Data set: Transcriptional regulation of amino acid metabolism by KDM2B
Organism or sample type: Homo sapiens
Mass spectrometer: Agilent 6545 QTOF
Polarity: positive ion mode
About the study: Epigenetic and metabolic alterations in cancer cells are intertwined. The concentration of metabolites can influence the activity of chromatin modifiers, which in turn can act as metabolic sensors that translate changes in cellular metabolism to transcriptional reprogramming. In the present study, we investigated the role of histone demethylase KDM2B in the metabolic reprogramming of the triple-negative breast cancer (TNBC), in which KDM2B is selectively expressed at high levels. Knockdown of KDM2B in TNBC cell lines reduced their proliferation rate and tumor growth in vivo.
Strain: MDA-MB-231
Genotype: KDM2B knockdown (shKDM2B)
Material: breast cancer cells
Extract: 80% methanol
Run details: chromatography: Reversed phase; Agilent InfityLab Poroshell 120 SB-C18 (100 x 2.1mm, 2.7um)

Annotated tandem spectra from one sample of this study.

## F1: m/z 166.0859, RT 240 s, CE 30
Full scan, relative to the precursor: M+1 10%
120.0811   1.00 [C8H10N+], 121.0844   0.04, 131.0495   0.04 [C9H7O+], 149.0593   0.02 [C9H9O2+], 166.0869   0.08 [C9H12NO2+ (precursor)]
Annotation: Neutral formula C9H11NO2 ([M+H]+); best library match Phenylalanine, SMILES NC(Cc1ccccc1)C(=O)O.

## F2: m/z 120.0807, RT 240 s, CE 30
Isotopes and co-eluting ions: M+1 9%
55.9353   0.01, 56.0506   0.01 [C3H6N+], 74.0607   0.02, 84.9604   0.02, 91.0551   0.05 [C7H7+], 92.0579   0.01, 93.0706   0.06 [C7H9+], 102.0561   0.01, 103.0549   0.17 [C8H7+], 120.0811   1.00 [C8H10N+ (precursor)]
Annotation: Ion formula C8H10N+; adduct and structure open. May be an in-source fragment.

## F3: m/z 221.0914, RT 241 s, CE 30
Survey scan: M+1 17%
111.0809   0.02, 130.0647   0.07 [C9H8N+], 158.0603   0.08 [C10H8NO+], 160.0966   0.02, 161.0965   0.05, 175.0872   1.00 [C10H11N2O+], 176.0891   0.06, 204.0652   0.04, 205.1589   0.04, 221.0921   0.20 [C11H13N2O3+ (precursor)]
Annotation: Ion C11H13N2O3+, likely [M+H]+ of C11H12N2O3; structure open.
Possible structures for C11H12N2O3 [M+H]+ (probability): 0.37 Oxindolylalanine, NC(CC1C(=O)Nc2ccccc21)C(=O)O | 0.04 O=C(O)C1CC2c3ccccc3NOC2N1 | 0.04 2-(3-amino-2-oxo-3,4-dihydro-1H-quinolin-4-yl)acetic acid, NC1C(=O)Nc2ccccc2C1CC(=O)O | 0.03 O=C(O)C1CC2(O)c3ccccc3NC2N1 | 0.52 not listed

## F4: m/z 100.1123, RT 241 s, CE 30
55.0552   0.80 [C4H7+], 56.0502   0.17 [C3H6N+], 58.0294   0.31, 59.0501   0.10, 69.0341   0.18, 72.0451   0.32, 81.0706   0.10, 82.0296   0.16, 83.0861   1.00 [C6H11+], 98.0606   0.08
Annotation: Ion C6H14N+, likely [M+H]+ of C6H13N; structure open.
Possible structures for C6H13N [M+H]+ (probability): 0.27 Cyclohexylamine, NC1CCCCC1 | 0.73 not listed

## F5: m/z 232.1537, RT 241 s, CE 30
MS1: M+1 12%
60.0817   0.15 [C3H10N+], 85.0287   1.00 [C4H5O2+], 118.9435   0.02, 158.0266   0.05, 173.0807   0.36 [C8H13O4+], 174.1288   0.07, 189.1390   0.03, 232.1542   0.53 [C11H22NO4+ (precursor)]
Annotation: acylcarnitine; CAR 4:0; C11H21NO4; [M+H]+.

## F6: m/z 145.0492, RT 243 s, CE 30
81.0339   0.40 [C5H5O+], 84.0453   0.42, 87.8649   0.27, 99.0442   1.00 [C5H7O2+], 127.0390   0.47 [C6H7O3+], 145.0495   0.38 [C6H9O4+ (precursor)]
Annotation: Ion formula C6H9O4+; adduct and structure open. May be an in-source fragment.

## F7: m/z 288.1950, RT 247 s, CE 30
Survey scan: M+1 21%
53.0394   0.04, 86.0969   0.10, 91.0551   0.04, 95.0501   0.08 [C6H7O+], 107.0498   0.18 [C7H7O+], 119.0862   1.00 [C9H11+], 120.0886   0.04, 135.0801   0.26 [C9H11O+], 145.8414   0.03, 185.1641   0.07
Annotation: Ion C18H26NO2+, likely [M+NH4]+ of C18H22O2; structure open.
Possible structures for C18H22O2 [M+NH4]+ (probability): 0.10 Dicumyl peroxide, CC(C)(OOC(C)(C)c1ccccc1)c1ccccc1 | 0.90 not listed

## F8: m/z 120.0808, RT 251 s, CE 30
55.9353   0.02, 56.0502   0.05 [C3H6N+], 74.0609   0.07, 84.9604   0.07, 91.0551   0.13 [C7H7+], 93.0698   0.06 [C7H9+], 97.0082   0.02, 102.0561   0.02, 103.0549   0.20 [C8H7+], 120.0811   1.00 [C8H10N+ (precursor)]
Annotation: Ion formula C8H10N+; adduct and structure open.

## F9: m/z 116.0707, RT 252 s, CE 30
56.0505   0.17 [C3H6N+], 70.0661   1.00 [C4H8N+], 71.0497   0.12 [C4H7O+], 72.0451   0.32 [C3H6NO+], 84.0453   0.40 [C4H6NO+], 84.9603   0.40, 88.0761   0.67 [C4H10NO+], 99.0451   0.04 [C5H7O2+], 102.9706   0.04, 116.0707   0.59 [C5H10NO2+ (precursor)]
Annotation: Ion formula C5H10NO2+; adduct and structure open. May be an in-source fragment.

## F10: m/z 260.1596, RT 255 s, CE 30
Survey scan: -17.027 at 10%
83.0607   0.20 [C4H7N2+], 84.0452   0.18 [C4H6NO+], 86.0967   0.25 [C5H12N+], 101.0717   0.10 [C4H9N2O+], 129.0661   0.07 [C5H9N2O2+], 132.1015   0.48 [C6H14NO2+], 196.1444   0.10 [C10H18N3O+], 197.1274   0.66, 242.1510   1.00 [C11H20N3O3+], 243.1329   0.38
Annotation: Ion C11H22N3O4+, likely [M+H]+ of C11H21N3O4; structure open. Class: Carboxylic acids and derivatives.
Possible structures for C11H21N3O4 [M+H]+ (probability): 0.10 Gln-Ile, CCC(C)C(NC(=O)C(N)CCC(N)=O)C(=O)O | 0.06 Gln-Leu, CC(C)CC(NC(=O)C(N)CCC(N)=O)C(=O)O | 0.84 not listed

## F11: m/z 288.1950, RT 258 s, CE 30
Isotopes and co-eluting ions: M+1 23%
53.0801   0.04, 91.0551   0.05 [C7H7+], 95.0501   0.07 [C6H7O+], 107.0500   0.24 [C7H7O+], 119.0862   1.00 [C9H11+], 120.0886   0.05, 135.0802   0.36 [C9H11O+], 139.0753   0.04 [C8H11O2+], 140.1439   0.04
Annotation: Ion C18H26NO2+, likely [M+NH4]+ of C18H22O2; structure open. Class: Benzene and substituted derivatives.
Possible structures for C18H22O2 [M+NH4]+ (probability): 0.10 Dicumyl peroxide, CC(C)(OOC(C)(C)c1ccccc1)c1ccccc1 | 0.90 not listed

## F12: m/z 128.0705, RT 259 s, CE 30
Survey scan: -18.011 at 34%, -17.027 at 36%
53.9620   0.12, 55.0547   0.19 [C4H7+], 62.9334   0.12, 81.0706   0.17, 82.0657   0.88 [C5H8N+], 83.0861   0.33, 100.0759   0.23 [C5H10NO+], 128.0703   1.00 [C6H10NO2+ (precursor)]
Annotation: Ion formula C6H10NO2+; adduct and structure open.
Possible structures (probability): 0.15 O=C(O)C1=NCCCC1 as [M+H]+ | 0.07 Isoguvacine, O=C(O)C1=CCNCC1 as [M+H]+ | 0.04 O=C(O)C1CCC(O)CN1 as [M+H-H2O]+ | 0.04 4-Methylene-proline, C=C1CNC(C(=O)O)C1 as [M+H]+ | 0.70 not listed
